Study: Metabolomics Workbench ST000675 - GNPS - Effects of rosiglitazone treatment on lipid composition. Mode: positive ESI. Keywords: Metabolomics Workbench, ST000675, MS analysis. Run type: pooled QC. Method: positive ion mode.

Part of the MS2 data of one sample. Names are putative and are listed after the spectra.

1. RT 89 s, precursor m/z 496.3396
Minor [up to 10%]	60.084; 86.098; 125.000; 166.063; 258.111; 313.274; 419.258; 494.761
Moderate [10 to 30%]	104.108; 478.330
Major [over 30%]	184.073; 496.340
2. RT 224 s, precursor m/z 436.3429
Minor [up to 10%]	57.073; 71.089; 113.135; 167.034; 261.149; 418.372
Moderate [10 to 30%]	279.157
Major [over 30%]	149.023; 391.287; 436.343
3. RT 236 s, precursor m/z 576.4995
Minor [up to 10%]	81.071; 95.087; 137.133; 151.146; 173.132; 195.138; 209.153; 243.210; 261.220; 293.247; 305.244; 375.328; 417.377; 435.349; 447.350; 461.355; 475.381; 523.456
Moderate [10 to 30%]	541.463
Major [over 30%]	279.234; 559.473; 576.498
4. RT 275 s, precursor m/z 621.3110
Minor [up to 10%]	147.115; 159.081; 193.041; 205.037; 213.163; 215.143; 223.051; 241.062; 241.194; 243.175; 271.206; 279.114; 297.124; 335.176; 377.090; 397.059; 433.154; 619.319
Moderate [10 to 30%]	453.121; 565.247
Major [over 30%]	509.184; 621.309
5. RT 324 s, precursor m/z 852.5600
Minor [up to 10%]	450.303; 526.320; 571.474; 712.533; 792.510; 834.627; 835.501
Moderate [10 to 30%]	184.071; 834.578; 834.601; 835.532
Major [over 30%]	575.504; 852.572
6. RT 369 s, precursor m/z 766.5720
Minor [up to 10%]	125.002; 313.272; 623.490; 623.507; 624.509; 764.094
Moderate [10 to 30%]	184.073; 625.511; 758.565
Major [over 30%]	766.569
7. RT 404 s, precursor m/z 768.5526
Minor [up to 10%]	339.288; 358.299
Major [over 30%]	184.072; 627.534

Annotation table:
1 (496.3396): Fragments are those of a lysophosphatidylcholine. Mass fits LPC 16:0, C24H50NO7P, as [M+H]+. The spectrum gives chain length, not branching or attachment site.
Peaks:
- m/z 125.000 C2H6O4P+
- m/z 184.073 C5H15NO4P+
- m/z 313.274 C19H37O3+ (C5H14NO4P lost)
- m/z 478.330 C24H49NO6P+ (H2O lost)
- m/z 496.340 C24H51NO7P+ precursor
2 (436.3429): Likely formula C26H42O4 ([M+NH4]+, ion C26H46NO4+).
Peaks:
- m/z 149.023 C8H5O3+
- m/z 167.034 C8H7O4+
- m/z 391.287 C24H39O4+ (C2H7N lost)
- m/z 436.343 C26H46NO4+ precursor
3 (576.4995): Likely formula C36H62O4 ([M+NH4]+, ion C36H66NO4+).
Peaks:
- m/z 209.153 C13H21O2+
- m/z 279.234 C18H31O2+
- m/z 541.463 C36H61O3+ (H2O + NH3 lost)
- m/z 559.473 C36H63O4+ (NH3 lost)
- m/z 576.498 C36H66NO4+ precursor
4 (621.3110): Likely formula C33H50O7P2 ([M+H]+, ion C33H51O7P2+).
Peaks:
- m/z 215.143 C15H19O+
- m/z 271.206 C19H27O+
- m/z 397.059 C17H19O7P2+
- m/z 433.154 C19H31O7P2+ (C14H20 lost)
- m/z 453.121 C21H27O7P2+ (C12H24 lost)
- m/z 509.184 C25H35O7P2+ (C8H16 lost)
- m/z 565.247 C29H43O7P2+ (C4H8 lost)
- m/z 621.309 C33H51O7P2+ precursor
Possible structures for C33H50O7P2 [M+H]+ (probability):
- CC(C)(C)c1ccc(OP2OCC3(CO2)COP(=O)(Oc2ccc(C(C)(C)C)cc2C(C)(C)C)OC3)c(C(C)(C)C)c1, p=0.30
- CC(C)(C)c1ccc(OP2(=O)OCC3(CO2)COP(=O)(c2ccc(C(C)(C)C)cc2C(C)(C)C)OC3)c(C(C)(C)C)c1 (in silico), p=0.04
- other, p=0.66
5 (852.5600): Lipid: PI 34:2 (C43H79O13P, [M+NH4]+).
Peaks:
- m/z 450.303 C29H40NO3+
- m/z 575.504 C37H67O4+
- m/z 835.532 C43H80O13P+ (NH3 lost)
6 (766.5720): ether phosphatidylcholine; PC O-36:5; C44H80NO7P; [M+H]+.
Peaks:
- m/z 184.073 C5H15NO4P+
- m/z 623.507 C41H67O4+ (C3H14NO3P lost)
- m/z 766.569 C44H81NO7P+ precursor
7 (768.5526): Ion formula C43H79NO8P+; adduct and structure open.
Peaks:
- m/z 184.072 C5H15NO4P+
- m/z 627.534 C41H71O4+ (C2H8NO4P lost)
